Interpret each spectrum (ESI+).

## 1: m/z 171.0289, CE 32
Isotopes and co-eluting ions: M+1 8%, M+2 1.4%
68.997 10 C3HO2+
111.008 52 C5H3O3+ (loss of C2H4O2)
125.023 5 C6H5O3+ (loss of CH2O2)
139.003 100
153.018 3
157.014 5 C6H5O5+ (loss of CH2)
Call: Composition C7H7O5+; not identified further. Elutes at 1.2 min.

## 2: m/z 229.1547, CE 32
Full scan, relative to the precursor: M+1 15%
58.065 1 C3H8N+
60.081 2 C3H10N+
70.065 4 C4H8N+
100.076 13 C5H10NO+
114.055 1 C5H8NO2+
124.076 1 C7H10NO+
142.086 13 C7H12NO2+ (loss of C4H9NO)
161.039 1
163.019 1
169.134 6 C9H17N2O+ (loss of C2H4O2)
170.081 1 C8H12NO3+ (loss of C3H9N)
210.992 1
212.092 1
229.155 100 C11H21N2O3+ (precursor)
Call: Composition C11H21N2O3+; not identified further. Elutes at 1.2 min.
Candidates, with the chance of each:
- Tmap, CC(C(=O)N1CCCC1C(=O)[O-])[N+](C)(C)C as [M]+, p=0.09
- C[N+](C)(C)CC(=O)N1CCCC1CC(=O)O as [M]+ (in silico), p=0.06
- something else, p=0.85

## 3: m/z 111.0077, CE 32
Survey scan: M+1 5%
55.018 4
68.997 100 C3HO2+ (loss of C2H2O)
111.008 18 C5H3O3+ (precursor)
Call: Composition C5H3O3+; not identified further. Elutes at 1.3 min.

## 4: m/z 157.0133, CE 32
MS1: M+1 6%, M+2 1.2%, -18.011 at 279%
68.997 22 C3HO2+ (loss of C3H4O3)
111.008 85 C5H3O3+ (loss of CH2O2)
139.003 100
157.013 3 C6H5O5+ (precursor)
Call: Composition C6H5O5+; not identified further. Possibly formed in the source. Elutes at 1.3 min.

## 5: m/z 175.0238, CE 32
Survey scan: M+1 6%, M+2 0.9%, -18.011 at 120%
60.056 5
68.997 23 C3HO2+
70.065 7
87.008 5 C3H3O3+ (loss of C3H4O3)
111.008 52 C5H3O3+ (loss of CH2O2 + H2O)
115.003 10 C4H3O4+ (loss of C2H4O2)
129.018 63 C5H5O4+ (loss of CH2O2)
139.003 100
157.014 6 C6H5O5+ (loss of H2O)
170.829 3
Call: Composition C6H7O6+; not identified further. Elutes at 1.3 min.

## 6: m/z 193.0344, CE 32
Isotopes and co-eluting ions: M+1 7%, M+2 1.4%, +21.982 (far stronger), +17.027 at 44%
68.997 9 C3HO2+
84.959 3
87.008 3 C3H3O3+
111.007 20 C5H3O3+ (loss of CH6O4)
115.003 4 C4H3O4+ (loss of C2H6O3)
129.018 100 C5H5O4+ (loss of CH2O2 + H2O)
129.040 5
136.893 2
139.003 65
147.029 7 C5H7O5+ (loss of CH2O2)
157.014 21 C6H5O5+ (loss of 2 H2O)
Call: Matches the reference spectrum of Citric acid. Formula C6H8O7, ion [M+H]+, structure O=C(O)CC(O)(CC(=O)O)C(=O)O. Elutes at 1.3 min.

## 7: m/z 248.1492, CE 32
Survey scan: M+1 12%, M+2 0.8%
60.081 8 C3H10N+
85.028 77 C4H5O2+
87.044 4
103.039 13 C4H7O3+
144.102 4 C7H14NO2+
145.050 5
189.076 17 C8H13O5+ (loss of C3H9N)
248.149 100 C11H22NO5+ (precursor)
Call: Lipid CAR 4:0;O (C11H21NO5, [M+H]+), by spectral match. Elutes at 1.3 min.

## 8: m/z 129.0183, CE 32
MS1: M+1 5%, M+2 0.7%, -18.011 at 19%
68.997 100 C3HO2+ (loss of C2H4O2)
84.045 9
87.007 8 C3H3O3+ (loss of C2H2O)
112.111 7
129.019 9 C5H5O4+ (precursor)
Call: Composition C5H5O4+; not identified further. Another ion of the same compound would help confirm this. Elutes at 1.3 min.

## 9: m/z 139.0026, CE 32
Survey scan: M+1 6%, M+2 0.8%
53.031 3
68.997 100 C3HO2+ (loss of C3H2O2)
111.008 88 C5H3O3+ (loss of CO)
139.004 9 C6H3O4+ (precursor)
Call: Composition C6H3O4+; not identified further. Elutes at 1.3 min.
Candidates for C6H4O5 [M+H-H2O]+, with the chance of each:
- 2-hydroxy-6-oxopyran-4-carboxylic acid, O=C(O)c1cc(O)oc(=O)c1, p=0.05
- 4-hydroxy-6-oxopyran-3-carboxylic acid, O=C(O)c1coc(=O)cc1O, p=0.05
- 4-hydroxy-6-oxopyran-2-carboxylic acid, O=C(O)c1cc(O)cc(=O)o1, p=0.04
- something else, p=0.86

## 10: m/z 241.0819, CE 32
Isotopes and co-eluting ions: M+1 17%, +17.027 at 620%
84.045 100 C4H6NO+
102.055 3
130.050 58 C5H8NO3+
167.081 3
195.076 3
241.085 41 C10H13N2O5+ (precursor)
Call: Composition C10H13N2O5+; not identified further. Elutes at 1.3 min.

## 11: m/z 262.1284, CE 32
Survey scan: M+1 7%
60.081 8 C3H10N+
84.081 20 C5H10N+
85.028 57 C4H5O2+
101.023 4 C4H5O3+
103.039 6 C4H7O3+
129.101 4
144.102 6 C7H14NO2+
185.046 4
201.979 7
203.056 7 C8H11O6+ (loss of C3H9N)
216.126 4
216.993 5
229.977 4
244.118 4 C11H18NO5+ (loss of H2O)
245.112 3
262.130 100 C11H20NO6+ (precursor)
Call: Fragments are those of a acylcarnitine. Mass fits CAR 4:1;O2, C11H19NO6, as [M+H]+. Elutes at 1.3 min.

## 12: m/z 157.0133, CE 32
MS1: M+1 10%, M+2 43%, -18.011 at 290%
68.997 20 C3HO2+ (loss of C3H4O3)
111.008 88 C5H3O3+ (loss of CH2O2)
111.075 2
139.003 100
Call: Composition C6H5O5+; not identified further. Possibly formed in the source. Elutes at 1.3 min.

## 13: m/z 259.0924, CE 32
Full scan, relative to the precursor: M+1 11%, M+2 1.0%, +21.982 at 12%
84.044 23 C4H6NO+
130.050 100 C5H8NO3+
Call: Composition C10H15N2O6+; not identified further. Class: Carboxylic acids and derivatives. Elutes at 1.3 min.

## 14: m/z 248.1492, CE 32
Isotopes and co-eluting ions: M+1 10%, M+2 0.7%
60.081 7 C3H10N+
85.028 74 C4H5O2+
87.044 3
103.039 15 C4H7O3+
144.101 4 C7H14NO2+
145.050 6
189.076 17 C8H13O5+ (loss of C3H9N)
248.149 100 C11H22NO5+ (precursor)
Call: Lipid CAR 4:0;O (C11H21NO5, [M+H]+), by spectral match. Elutes at 1.4 min.

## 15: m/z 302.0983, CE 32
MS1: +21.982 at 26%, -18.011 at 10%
84.044 16 C4H6NO+
88.039 2
90.055 7 C3H8NO2+
134.044 2
139.050 30 C6H7N2O2+
145.062 3
159.048 2
167.045 25 C7H7N2O3+
173.057 2
177.060 2
181.061 16 C8H9N2O3+
199.071 2
209.056 100 C9H9N2O4+ (loss of C2H7NO3)
227.066 75 C9H11N2O5+ (loss of C2H5NO2)
238.083 3
256.091 2
266.077 3
284.094 13
Call: Composition C11H16N3O7+; not identified further. Elutes at 1.4 min.

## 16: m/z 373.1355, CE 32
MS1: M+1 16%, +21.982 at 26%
84.045 100 C4H6NO+
101.071 13 C4H9N2O+
102.055 56 C4H8NO2+
129.066 15 C5H9N2O2+
130.050 75 C5H8NO3+
139.050 16 C6H7N2O2+
147.077 62 C5H11N2O3+
181.061 52 C8H9N2O3+
182.045 12 C8H8NO4+
199.072 12 C8H11N2O4+
209.056 44 C9H9N2O4+
226.082 17 C9H12N3O4+
227.066 64 C9H11N2O5+
244.093 33 C9H14N3O5+
262.105 12
310.103 25 C13H16N3O6+ (loss of CH5NO2)
327.131 14 C13H19N4O6+ (loss of CH2O2)
328.115 24 C13H18N3O7+ (loss of CH3NO)
337.114 11 C14H17N4O6+ (loss of 2 H2O)
338.096 13
355.125 18 C14H19N4O7+ (loss of H2O)
356.108 21 C14H18N3O8+ (loss of NH3)
Call: Likely formula C14H20N4O8 ([M+H]+, ion C14H21N4O8+). Elutes at 1.4 min.
Candidates, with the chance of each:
- NC(=O)CCC(NC(=O)C(CC(=O)O)NC(=O)C1CCC(=O)N1)C(=O)O as [M+H]+ (in silico), p=0.08
- Glu-Asp-Gln, NC(=O)CCC(NC(=O)C(CC(=O)O)NC(=O)C(N)CCC(=O)O)C(=O)O as [M+H-H2O]+, p=0.06
- something else, p=0.86

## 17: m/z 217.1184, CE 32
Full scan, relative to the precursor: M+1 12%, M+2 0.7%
56.050 2 C3H6N+
70.065 8 C4H8N+ pyrrolinium (proline/pyrrolidine immonium)
74.060 27 C3H8NO+
116.071 100 C5H10NO2+
199.108 8 C9H15N2O3+ (loss of H2O)
217.119 30 C9H17N2O4+ (precursor)
Call: C9H16N2O4, seen as [M+H]+. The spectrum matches H-thr-pro-oh, CC(O)C(N)C(=O)N1CCCC1C(=O)O (MSI level 2). Elutes at 1.4 min.

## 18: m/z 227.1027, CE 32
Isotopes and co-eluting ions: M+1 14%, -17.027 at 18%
70.065 23 C4H8N+ pyrrolinium (proline/pyrrolidine immonium)
84.044 46 C4H6NO+
116.071 100 C5H10NO2+
174.972 5
181.097 17 C9H13N2O2+ (loss of CH2O2)
188.988 7
192.980 4
209.053 2
209.093 11 C10H13N2O3+ (loss of H2O)
210.990 5
227.103 43 C10H15N2O4+ (precursor)
Call: [M+H]+, C10H14N2O4, O=C1CCC(C(=O)N2CCCC2C(=O)O)N1, PyroGlu-Pro [level 2]. Elutes at 1.4 min.

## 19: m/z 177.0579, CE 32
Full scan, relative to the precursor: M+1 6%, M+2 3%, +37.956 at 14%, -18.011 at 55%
62.990 3
78.985 32 CH3O2S+ (loss of C6H10O)
96.995 22 CH5O3S+ (loss of C6H8)
105.001 3
115.021 2
117.000 6 C4H5O2S+ (loss of C3H8O)
123.011 3
131.016 8 C5H7O2S+ (loss of C2H6O)
133.032 4
135.011 41 C4H7O3S+ (loss of C3H6)
147.047 3
159.047 100 C7H11O2S+ (loss of H2O)
177.058 13 C7H13O3S+ (precursor)
Call: Tentative composition C7H13O3S+. Elutes at 1.4 min.

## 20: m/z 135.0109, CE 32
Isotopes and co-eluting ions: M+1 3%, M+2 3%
55.018 2
62.990 4 CH3OS+ (loss of C3H4O2)
78.985 90 CH3O2S+ (loss of C3H4O)
96.995 61 CH5O3S+ (loss of C3H2)
105.001 10 C3H5O2S+ (loss of CH2O)
107.016 9 C3H7O2S+ (loss of CO)
123.011 12
135.011 100 C4H7O3S+ (precursor)
Call: Tentative composition C4H7O3S+. Elutes at 1.4 min.

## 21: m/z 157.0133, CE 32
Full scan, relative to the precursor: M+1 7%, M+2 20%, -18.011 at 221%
68.997 19 C3HO2+ (loss of C3H4O3)
111.008 84 C5H3O3+ (loss of CH2O2)
139.003 100
157.014 5 C6H5O5+ (precursor)
Call: Likely formula C6H4O5 ([M+H]+, ion C6H5O5+). Elutes at 1.4 min.
Candidates, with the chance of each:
- 2-hydroxy-6-oxopyran-4-carboxylic acid, O=C(O)c1cc(O)oc(=O)c1 as [M+H]+, p=0.10
- Citric acid, O=C(O)CC(O)(CC(=O)O)C(=O)O as [M+H-2H2O]+, p=0.08
- 4-hydroxy-6-oxopyran-3-carboxylic acid, O=C(O)c1coc(=O)cc1O as [M+H]+, p=0.07
- something else, p=0.75

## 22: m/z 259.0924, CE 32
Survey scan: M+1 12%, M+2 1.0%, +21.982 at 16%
84.044 23 C4H6NO+
130.050 100 C5H8NO3+
168.981 2
186.992 3
Call: Composition C10H15N2O6+; not identified further. Elutes at 1.4 min.

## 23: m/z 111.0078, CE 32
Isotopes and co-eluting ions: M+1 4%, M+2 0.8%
55.018 4 C3H3O+ (loss of C2O2)
68.997 100 C3HO2+ (loss of C2H2O)
111.009 21 C5H3O3+ (precursor)
Call: Composition C5H3O3+; not identified further. Elutes at 1.4 min.

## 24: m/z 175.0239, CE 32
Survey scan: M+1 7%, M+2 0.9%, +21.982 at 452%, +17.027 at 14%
60.056 2
68.997 4 C3HO2+
70.065 3
111.008 27 C5H3O3+ (loss of CH2O2 + H2O)
116.070 2
129.018 4
139.003 100
157.013 15 C6H5O5+ (loss of H2O)
Call: Likely formula C6H6O6 ([M+H]+, ion C6H7O6+). Elutes at 1.4 min.
Candidates, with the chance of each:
- Aconitic acid, O=C(O)C=C(CC(=O)O)C(=O)O as [M+H]+, p=0.44
- 3,4-dihydroxyhexa-2,4-dienedioic acid, O=C(O)C=C(O)C(O)=CC(=O)O as [M+H]+, p=0.18
- Citric acid, O=C(O)CC(O)(CC(=O)O)C(=O)O as [M+H-H2O]+, p=0.15
- 4,5,6-trihydroxycyclohexane-1,2,3-trione, O=C1C(=O)C(O)C(O)C(O)C1=O as [M+H]+, p=0.04
- something else, p=0.19

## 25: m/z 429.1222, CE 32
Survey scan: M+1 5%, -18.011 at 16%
70.065 1 C4H8N+
84.081 1 C5H10N+
110.072 2
116.071 3 C5H10NO2+
129.101 1
217.049 1
217.117 5
235.062 1
237.004 2
248.990 1
255.018 5
273.019 2
375.090 1 C18H9F2N8+ (loss of 3 H2O)
376.206 1
393.099 4 C18H12FN7O3+•
411.114 15 C18H13F2N8O2+ (loss of H2O)
429.121 100 C18H15F2N8O3+ (precursor)
Call: The ion is best explained as C18H15F2N8O3+. Elutes at 1.5 min.

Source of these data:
MS platform: Thermo Q Exactive HF-X Orbitrap
Study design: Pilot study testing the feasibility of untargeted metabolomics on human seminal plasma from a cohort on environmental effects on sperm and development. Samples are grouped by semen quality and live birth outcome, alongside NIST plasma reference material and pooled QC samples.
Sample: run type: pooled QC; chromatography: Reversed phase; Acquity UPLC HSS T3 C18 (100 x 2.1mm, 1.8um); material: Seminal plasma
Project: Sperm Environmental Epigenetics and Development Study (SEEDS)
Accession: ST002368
